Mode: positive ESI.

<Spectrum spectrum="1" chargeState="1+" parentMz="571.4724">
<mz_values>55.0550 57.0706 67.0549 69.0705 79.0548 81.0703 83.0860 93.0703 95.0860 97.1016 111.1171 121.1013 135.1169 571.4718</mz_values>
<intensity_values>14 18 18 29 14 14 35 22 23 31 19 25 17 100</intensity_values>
<label>"C4H7+" "C4H9+" "C5H7+" "C5H9+" "C6H7+" "C6H9+" "C6H11+" "C7H9+" "C7H11+" "C7H13+" "C8H15+" "C9H13+" "C10H15+" "precursor"</label>
</Spectrum>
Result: Ion formula C37H63O4+; adduct and structure open. It comes off at 388 s.

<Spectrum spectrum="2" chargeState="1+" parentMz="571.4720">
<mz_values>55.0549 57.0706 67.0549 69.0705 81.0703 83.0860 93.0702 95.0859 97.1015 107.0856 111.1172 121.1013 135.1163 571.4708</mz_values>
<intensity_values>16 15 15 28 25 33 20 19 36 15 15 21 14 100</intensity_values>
<label>"C4H7+" "C4H9+" "C5H7+" "C5H9+" "C6H9+" "C6H11+" "C7H9+" "C7H11+" "C7H13+" "C8H11+" "C8H15+" "C9H13+" "C10H15+" "precursor"</label>
</Spectrum>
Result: Ion formula C37H63O4+; adduct and structure open. It comes off at 402 s.

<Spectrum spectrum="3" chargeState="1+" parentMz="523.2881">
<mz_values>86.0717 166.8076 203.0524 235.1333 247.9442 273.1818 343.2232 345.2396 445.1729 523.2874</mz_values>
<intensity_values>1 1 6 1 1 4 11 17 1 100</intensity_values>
<label>"" "" "C6H12NaO6+" "C14H19O3+" "" "C16H26NaO2+" "C20H32NaO3+" "C20H34NaO3+" "" "precursor"</label>
</Spectrum>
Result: Ion C26H44NaO9+, likely [M+Na]+ of C26H44O9; structure open. It comes off at 340 s.

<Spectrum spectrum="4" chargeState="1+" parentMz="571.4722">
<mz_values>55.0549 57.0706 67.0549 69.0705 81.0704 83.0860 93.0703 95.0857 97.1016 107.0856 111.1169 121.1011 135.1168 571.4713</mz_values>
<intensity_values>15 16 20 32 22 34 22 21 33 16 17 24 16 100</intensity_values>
<label>"C4H7+" "C4H9+" "C5H7+" "C5H9+" "C6H9+" "C6H11+" "C7H9+" "C7H11+" "C7H13+" "C8H11+" "C8H15+" "C9H13+" "C10H15+" "precursor"</label>
</Spectrum>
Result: Ion formula C37H63O4+; adduct and structure open. Class: Glycerolipids. It comes off at 400 s.

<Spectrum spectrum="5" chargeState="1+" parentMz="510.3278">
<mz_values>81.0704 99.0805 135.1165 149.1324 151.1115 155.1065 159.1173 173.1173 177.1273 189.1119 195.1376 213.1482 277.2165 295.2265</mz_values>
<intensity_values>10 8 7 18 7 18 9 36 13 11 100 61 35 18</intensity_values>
<label>"C6H9+" "C6H11O+" "C10H15+" "C11H17+" "C10H15O+" "C9H15O2+" "C12H15+" "C9H17O3+" "C12H17O+" "C9H17O4+" "C12H19O2+" "C12H21O3+" "C18H29O2+" ""</label>
</Spectrum>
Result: Ion C24H48NO10+, likely [M+NH4]+ of C24H44O10; structure open. Class: Fatty Acyls. It comes off at 338 s.

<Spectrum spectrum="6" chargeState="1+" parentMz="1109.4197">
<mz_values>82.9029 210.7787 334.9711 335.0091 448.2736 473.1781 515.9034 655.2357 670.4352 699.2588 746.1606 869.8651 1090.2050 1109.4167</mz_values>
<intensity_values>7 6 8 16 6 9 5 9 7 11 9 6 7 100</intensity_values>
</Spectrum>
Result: No confident match or formula. It comes off at 330 s.

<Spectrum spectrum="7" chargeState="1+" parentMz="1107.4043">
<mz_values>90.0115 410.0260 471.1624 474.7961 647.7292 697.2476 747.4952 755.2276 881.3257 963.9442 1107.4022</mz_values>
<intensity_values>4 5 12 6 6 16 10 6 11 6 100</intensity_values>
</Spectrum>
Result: No annotation. It comes off at 328 s.

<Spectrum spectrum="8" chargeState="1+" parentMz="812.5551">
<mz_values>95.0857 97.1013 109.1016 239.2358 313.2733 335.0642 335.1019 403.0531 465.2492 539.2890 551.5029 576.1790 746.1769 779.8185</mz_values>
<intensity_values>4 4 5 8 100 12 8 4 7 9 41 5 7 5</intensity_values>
<label>"C7H11+" "C7H13+" "C8H13+" "" "C19H37O3+" "C9H19O11S+" "C10H23O10S+" "" "" "C25H47O10S+" "C35H67O4+" "" "" ""</label>
</Spectrum>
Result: Head-group and chain ions give sulfoquinovosyldiacylglycerol: SQDG 16:0_16:0, C41H78O12S, [M+NH4]+. The spectrum gives chain length, not branching or attachment site. It comes off at 402 s.

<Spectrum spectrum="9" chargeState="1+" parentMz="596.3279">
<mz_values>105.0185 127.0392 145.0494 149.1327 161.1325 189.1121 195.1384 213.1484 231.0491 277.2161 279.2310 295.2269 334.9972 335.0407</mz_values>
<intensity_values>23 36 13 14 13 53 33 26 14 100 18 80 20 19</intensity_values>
<label>"C3H5O4+" "C6H7O3+" "C6H9O4+" "C11H17+" "C12H17+" "C9H17O4+" "C12H19O2+" "C12H21O3+" "C9H11O7+" "C18H29O2+" "C18H31O2+" "C18H31O3+" "" ""</label>
</Spectrum>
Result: Ion C27H50NO13+, likely [M+NH4]+ of C27H46O13; structure open. It comes off at 343 s.

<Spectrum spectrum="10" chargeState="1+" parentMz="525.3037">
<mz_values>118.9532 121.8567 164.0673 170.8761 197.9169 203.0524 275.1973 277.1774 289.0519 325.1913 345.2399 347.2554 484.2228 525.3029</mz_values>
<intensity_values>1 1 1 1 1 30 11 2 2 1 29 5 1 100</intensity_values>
<label>"" "" "" "" "" "C6H12NaO6+" "C16H28NaO2+" "C15H26NaO3+" "C9H14NaO9+" "" "C20H34NaO3+" "C20H36NaO3+" "" "precursor"</label>
</Spectrum>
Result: Ion C26H46NaO9+, likely [M+Na]+ of C26H46O9; structure open. It comes off at 335 s.

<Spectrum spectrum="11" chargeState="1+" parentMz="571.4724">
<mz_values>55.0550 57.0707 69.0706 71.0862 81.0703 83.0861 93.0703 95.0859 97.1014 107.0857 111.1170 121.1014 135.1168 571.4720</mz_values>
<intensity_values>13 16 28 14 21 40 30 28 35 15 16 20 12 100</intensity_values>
<label>"C4H7+" "C4H9+" "C5H9+" "C5H11+" "C6H9+" "C6H11+" "C7H9+" "C7H11+" "C7H13+" "C8H11+" "C8H15+" "C9H13+" "C10H15+" "precursor"</label>
</Spectrum>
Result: Ion formula C37H63O4+; adduct and structure open. Class: Glycerolipids. It comes off at 387 s.

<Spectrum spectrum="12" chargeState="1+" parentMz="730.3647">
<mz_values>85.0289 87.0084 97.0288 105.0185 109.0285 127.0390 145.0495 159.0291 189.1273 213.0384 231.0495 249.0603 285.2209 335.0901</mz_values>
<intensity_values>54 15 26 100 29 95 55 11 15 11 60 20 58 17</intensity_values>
<label>"C4H5O2+" "C3H3O3+" "C5H5O2+" "C3H5O4+" "C6H5O2+" "C6H7O3+" "C6H9O4+" "C6H7O5+" "C13H17O+" "" "C9H11O7+" "C9H13O8+" "C20H29O+" "C20H15O5+"</label>
</Spectrum>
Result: Ion C35H56NO15+, likely [M+NH4]+ of C35H52O15; structure open. It comes off at 377 s.

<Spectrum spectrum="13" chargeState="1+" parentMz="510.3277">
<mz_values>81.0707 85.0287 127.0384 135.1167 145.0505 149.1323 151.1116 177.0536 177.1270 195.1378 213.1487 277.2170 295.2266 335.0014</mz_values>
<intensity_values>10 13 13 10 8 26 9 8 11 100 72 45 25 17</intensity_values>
<label>"C6H9+" "C4H5O2+" "C6H7O3+" "C10H15+" "C6H9O4+" "C11H17+" "C10H15O+" "" "C12H17O+" "C12H19O2+" "C12H21O3+" "C18H29O2+" "" ""</label>
</Spectrum>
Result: Ion C24H48NO10+, likely [M+NH4]+ of C24H44O10; structure open. Class: Fatty Acyls. It comes off at 333 s.

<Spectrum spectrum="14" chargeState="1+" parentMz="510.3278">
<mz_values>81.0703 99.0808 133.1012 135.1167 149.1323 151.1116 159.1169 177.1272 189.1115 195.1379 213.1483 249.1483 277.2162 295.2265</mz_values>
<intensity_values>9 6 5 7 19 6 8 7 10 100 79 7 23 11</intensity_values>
<label>"C6H9+" "C6H11O+" "C10H13+" "C10H15+" "C11H17+" "C10H15O+" "C12H15+" "C12H17O+" "C9H17O4+" "C12H19O2+" "C12H21O3+" "C15H21O3+" "C18H29O2+" ""</label>
</Spectrum>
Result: Ion C24H48NO10+, likely [M+NH4]+ of C24H44O10; structure open. Class: Fatty Acyls. It comes off at 337 s.

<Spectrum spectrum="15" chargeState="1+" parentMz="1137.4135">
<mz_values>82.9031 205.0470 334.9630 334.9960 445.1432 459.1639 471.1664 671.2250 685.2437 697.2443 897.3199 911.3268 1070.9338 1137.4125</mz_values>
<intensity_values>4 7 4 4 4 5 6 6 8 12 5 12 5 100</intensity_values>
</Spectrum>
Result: No annotation. It comes off at 326 s.

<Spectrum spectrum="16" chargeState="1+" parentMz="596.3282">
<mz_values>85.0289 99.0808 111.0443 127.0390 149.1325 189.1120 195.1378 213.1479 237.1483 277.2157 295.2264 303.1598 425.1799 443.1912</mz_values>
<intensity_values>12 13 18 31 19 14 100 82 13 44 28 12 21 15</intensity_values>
<label>"C4H5O2+" "C6H11O+" "C6H7O2+" "C6H7O3+" "C11H17+" "C9H17O4+" "C12H19O2+" "C12H21O3+" "C14H21O3+" "C18H29O2+" "C18H31O3+" "C18H23O4+" "" ""</label>
</Spectrum>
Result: Ion C27H50NO13+, likely [M+NH4]+ of C27H46O13; structure open. It comes off at 345 s.

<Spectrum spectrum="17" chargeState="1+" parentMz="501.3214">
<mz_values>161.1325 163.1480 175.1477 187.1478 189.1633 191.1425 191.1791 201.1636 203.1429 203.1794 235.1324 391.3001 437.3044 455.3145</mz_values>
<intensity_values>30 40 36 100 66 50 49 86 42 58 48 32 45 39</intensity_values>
<label>"C12H17+" "C12H19+" "C13H19+" "C14H19+" "C14H21+" "C13H19O+" "C14H23+" "C15H21+" "C14H19O+" "C15H23+" "C14H19O3+" "C28H39O+" "C29H41O3+ (loss of CH2O2 + H2O)" "C29H43O4+ (loss of CH2O2)"</label>
</Spectrum>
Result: Ion formula C30H45O6+; adduct and structure open. It comes off at 365 s.

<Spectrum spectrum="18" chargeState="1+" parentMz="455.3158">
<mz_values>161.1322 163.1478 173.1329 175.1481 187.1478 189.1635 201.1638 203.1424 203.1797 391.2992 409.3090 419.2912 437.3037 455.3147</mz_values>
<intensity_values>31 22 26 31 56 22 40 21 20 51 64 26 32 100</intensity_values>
<label>"C12H17+" "C12H19+" "C13H17+" "C13H19+" "C14H19+" "C14H21+" "C15H21+" "C14H19O+" "C15H23+" "C28H39O+ (loss of CH2O2 + H2O)" "C28H41O2+ (loss of CH2O2)" "" "C29H41O3+ (loss of H2O)" "precursor"</label>
</Spectrum>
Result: Ion formula C29H43O4+; adduct and structure open. It comes off at 365 s.

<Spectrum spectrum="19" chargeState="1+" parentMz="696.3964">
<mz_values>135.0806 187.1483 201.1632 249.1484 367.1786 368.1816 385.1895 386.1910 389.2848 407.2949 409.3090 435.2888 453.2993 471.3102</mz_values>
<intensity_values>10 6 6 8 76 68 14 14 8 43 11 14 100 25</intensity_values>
<label>"C9H11O+" "C14H19+" "C15H21+" "C15H21O3+" "C22H25NO4+•" "C19H28O7+•" "C22H27NO5+•" "" "" "C28H39O2+" "C28H41O2+" "" "C29H41O4+" "C29H43O5+"</label>
</Spectrum>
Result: Ion formula C36H58NO12+; adduct and structure open. It comes off at 364 s.

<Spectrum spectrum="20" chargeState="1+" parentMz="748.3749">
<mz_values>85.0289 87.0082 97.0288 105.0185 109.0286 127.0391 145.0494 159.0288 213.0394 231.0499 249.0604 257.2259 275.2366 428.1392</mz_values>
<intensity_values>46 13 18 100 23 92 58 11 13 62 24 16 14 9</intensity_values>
<label>"C4H5O2+" "C3H3O3+" "C5H5O2+" "C3H5O4+" "C6H5O2+" "C6H7O3+" "C6H9O4+" "C6H7O5+" "C9H9O6+" "C9H11O7+" "C9H13O8+" "C19H29+" "C19H31O+" "C15H26NO13+"</label>
</Spectrum>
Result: Ion C35H58NO16+, likely [M+NH4]+ of C35H54O16; structure open. It comes off at 335 s.

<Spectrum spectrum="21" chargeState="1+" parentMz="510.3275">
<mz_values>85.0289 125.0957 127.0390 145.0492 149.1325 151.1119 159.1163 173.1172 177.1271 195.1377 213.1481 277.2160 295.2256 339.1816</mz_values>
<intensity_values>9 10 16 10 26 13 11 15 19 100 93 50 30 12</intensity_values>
<label>"C4H5O2+" "C8H13O+" "C6H7O3+" "C6H9O4+" "C11H17+" "C10H15O+" "C12H15+" "C9H17O3+" "C12H17O+" "C12H19O2+" "C12H21O3+" "C18H29O2+" "" ""</label>
</Spectrum>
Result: Ion C24H48NO10+, likely [M+NH4]+ of C24H44O10; structure open. It comes off at 329 s.

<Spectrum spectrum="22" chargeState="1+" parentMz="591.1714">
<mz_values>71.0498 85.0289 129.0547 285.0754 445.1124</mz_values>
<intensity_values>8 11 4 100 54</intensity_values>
<label>"C4H7O+" "C4H5O2+" "" "C16H13O5+" "C22H21O10+"</label>
</Spectrum>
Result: Ion C28H31O14+, likely [M+H]+ of C28H30O14; structure open. It comes off at 339 s.

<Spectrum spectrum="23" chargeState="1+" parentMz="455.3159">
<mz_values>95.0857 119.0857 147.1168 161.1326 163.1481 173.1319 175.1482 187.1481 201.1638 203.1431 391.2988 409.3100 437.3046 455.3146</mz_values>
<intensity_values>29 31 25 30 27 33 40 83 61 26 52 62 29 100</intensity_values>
<label>"C7H11+" "C9H11+" "C11H15+" "C12H17+" "C12H19+" "C13H17+" "C13H19+" "C14H19+" "C15H21+" "C14H19O+" "C28H39O+ (loss of CH2O2 + H2O)" "" "C29H41O3+ (loss of H2O)" "precursor"</label>
</Spectrum>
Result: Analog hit: a known compound | C=C(C)C1CCC2(C(=O)O)CCC3(C)C(CCC4C5(C)CCC(=O)C(C)(C)C5C(O)CC43C)C12 | [M+H]+ | delta -16.0313 | -CH4. Formula C29H42O4, [M+H]+. The scaffold is a hypothesis. May be an in-source fragment of scan 17. It comes off at 362 s.

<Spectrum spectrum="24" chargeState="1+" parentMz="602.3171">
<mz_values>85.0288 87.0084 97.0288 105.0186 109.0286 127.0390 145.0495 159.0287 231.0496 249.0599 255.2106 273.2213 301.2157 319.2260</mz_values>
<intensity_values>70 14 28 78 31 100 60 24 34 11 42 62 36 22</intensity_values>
<label>"C4H5O2+" "C3H3O3+" "C5H5O2+" "C3H5O4+" "C6H5O2+" "C6H7O3+" "C6H9O4+" "C6H7O5+" "C9H11O7+" "C9H13O8+" "C19H27+" "C19H29O+" "C20H29O2+" "C20H31O3+"</label>
</Spectrum>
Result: Ion C29H48NO12+, likely [M+NH4]+ of C29H44O12; structure open. It comes off at 334 s.

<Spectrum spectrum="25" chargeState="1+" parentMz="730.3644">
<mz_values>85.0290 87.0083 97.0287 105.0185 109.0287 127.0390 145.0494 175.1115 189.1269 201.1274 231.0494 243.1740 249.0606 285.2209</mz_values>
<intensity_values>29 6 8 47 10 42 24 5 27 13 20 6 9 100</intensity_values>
<label>"C4H5O2+" "C3H3O3+" "C5H5O2+" "C3H5O4+" "C6H5O2+" "C6H7O3+" "C6H9O4+" "C12H15O+" "C13H17O+" "C14H17O+" "C9H11O7+" "C17H23O+" "C9H13O8+" "C20H29O+"</label>
</Spectrum>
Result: Ion C35H56NO15+, likely [M+NH4]+ of C35H52O15; structure open. It comes off at 381 s.

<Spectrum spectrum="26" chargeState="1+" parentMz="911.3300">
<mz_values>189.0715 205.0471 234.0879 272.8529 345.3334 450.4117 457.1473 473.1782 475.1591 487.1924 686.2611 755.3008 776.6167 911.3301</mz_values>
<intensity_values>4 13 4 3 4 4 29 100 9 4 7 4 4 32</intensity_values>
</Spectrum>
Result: Not annotated. It comes off at 332 s.

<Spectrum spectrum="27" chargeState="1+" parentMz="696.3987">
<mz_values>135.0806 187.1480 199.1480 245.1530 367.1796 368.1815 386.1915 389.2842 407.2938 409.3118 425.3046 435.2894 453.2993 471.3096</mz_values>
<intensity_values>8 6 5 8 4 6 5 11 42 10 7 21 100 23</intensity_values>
<label>"C9H11O+" "C14H19+" "C15H19+" "C16H21O2+" "" "" "" "" "C28H39O2+" "C28H41O2+" "C28H41O3+" "" "C29H41O4+" "C29H43O5+"</label>
</Spectrum>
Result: Ion C36H58NO12+, likely [M+NH4]+ of C36H54O12; structure open. It comes off at 362 s.

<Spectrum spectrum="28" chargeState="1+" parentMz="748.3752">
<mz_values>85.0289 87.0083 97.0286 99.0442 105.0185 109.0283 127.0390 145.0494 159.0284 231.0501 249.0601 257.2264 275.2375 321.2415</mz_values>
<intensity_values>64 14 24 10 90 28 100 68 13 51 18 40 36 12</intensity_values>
<label>"C4H5O2+" "C3H3O3+" "C5H5O2+" "C5H7O2+" "C3H5O4+" "C6H5O2+" "C6H7O3+" "C6H9O4+" "C6H7O5+" "C9H11O7+" "C9H13O8+" "C19H29+" "C19H31O+" "C20H33O3+"</label>
</Spectrum>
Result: Ion C35H58NO16+, likely [M+NH4]+ of C35H54O16; structure open. It comes off at 338 s.

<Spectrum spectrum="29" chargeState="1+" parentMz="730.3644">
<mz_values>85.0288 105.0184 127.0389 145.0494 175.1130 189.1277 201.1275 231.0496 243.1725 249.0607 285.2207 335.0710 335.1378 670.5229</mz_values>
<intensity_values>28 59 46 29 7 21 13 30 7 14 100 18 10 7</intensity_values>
<label>"C4H5O2+" "C3H5O4+" "C6H7O3+" "C6H9O4+" "" "C13H17O+" "C14H17O+" "C9H11O7+" "" "C9H13O8+" "C20H29O+" "" "" ""</label>
</Spectrum>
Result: Ion C35H56NO15+, likely [M+NH4]+ of C35H52O15; structure open. Class: Prenol lipids. It comes off at 382 s.

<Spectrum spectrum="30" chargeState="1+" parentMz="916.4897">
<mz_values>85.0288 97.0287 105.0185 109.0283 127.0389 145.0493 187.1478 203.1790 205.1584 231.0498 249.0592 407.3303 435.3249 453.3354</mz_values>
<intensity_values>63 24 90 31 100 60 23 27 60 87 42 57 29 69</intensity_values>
<label>"C4H5O2+" "C5H5O2+" "C3H5O4+" "C6H5O2+" "C6H7O3+" "C6H9O4+" "C14H19+" "C15H23+" "C14H21O+" "C9H11O7+" "" "C29H43O+" "C30H43O2+" "C30H45O3+"</label>
</Spectrum>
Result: Ion formula C45H74NO18+; adduct and structure open. It comes off at 329 s.

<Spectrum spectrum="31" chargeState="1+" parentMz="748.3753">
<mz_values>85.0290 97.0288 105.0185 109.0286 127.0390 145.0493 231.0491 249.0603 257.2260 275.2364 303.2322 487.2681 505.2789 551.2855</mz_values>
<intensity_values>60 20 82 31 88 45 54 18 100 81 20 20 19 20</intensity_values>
<label>"C4H5O2+" "C5H5O2+" "C3H5O4+" "C6H5O2+" "C6H7O3+" "C6H9O4+" "C9H11O7+" "C9H13O8+" "C19H29+" "C19H31O+" "C20H31O2+" "" "C28H41O8+" "C29H43O10+"</label>
</Spectrum>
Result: Ion C35H58NO16+, likely [M+NH4]+ of C35H54O16; structure open. It comes off at 333 s.

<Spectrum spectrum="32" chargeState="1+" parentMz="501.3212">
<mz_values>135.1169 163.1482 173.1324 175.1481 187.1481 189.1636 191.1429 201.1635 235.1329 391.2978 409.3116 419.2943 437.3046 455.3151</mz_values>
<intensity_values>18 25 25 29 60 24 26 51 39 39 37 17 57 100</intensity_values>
<label>"C10H15+" "C12H19+" "C13H17+" "C13H19+" "C14H19+" "C14H21+" "C13H19O+" "C15H21+" "C14H19O3+" "" "C28H41O2+ (loss of C2H4O4)" "C29H39O2+ (loss of CH6O4)" "C29H41O3+ (loss of CH2O2 + H2O)" "C29H43O4+ (loss of CH2O2)"</label>
</Spectrum>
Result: Ion formula C30H45O6+; adduct and structure open. It comes off at 363 s.

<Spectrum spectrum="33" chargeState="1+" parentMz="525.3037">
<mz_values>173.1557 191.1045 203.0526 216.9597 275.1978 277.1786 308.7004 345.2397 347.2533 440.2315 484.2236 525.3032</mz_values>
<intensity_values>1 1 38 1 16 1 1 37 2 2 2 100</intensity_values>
<label>"" "" "C6H12NaO6+" "" "C16H28NaO2+" "" "" "C20H34NaO3+" "" "" "" "precursor"</label>
</Spectrum>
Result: Ion C26H46NaO9+, likely [M+Na]+ of C26H46O9; structure open. It comes off at 333 s.

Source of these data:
Organism: Pycnanthemum tenuifolium
Acquired on: Orbitrap Fusion
Sample: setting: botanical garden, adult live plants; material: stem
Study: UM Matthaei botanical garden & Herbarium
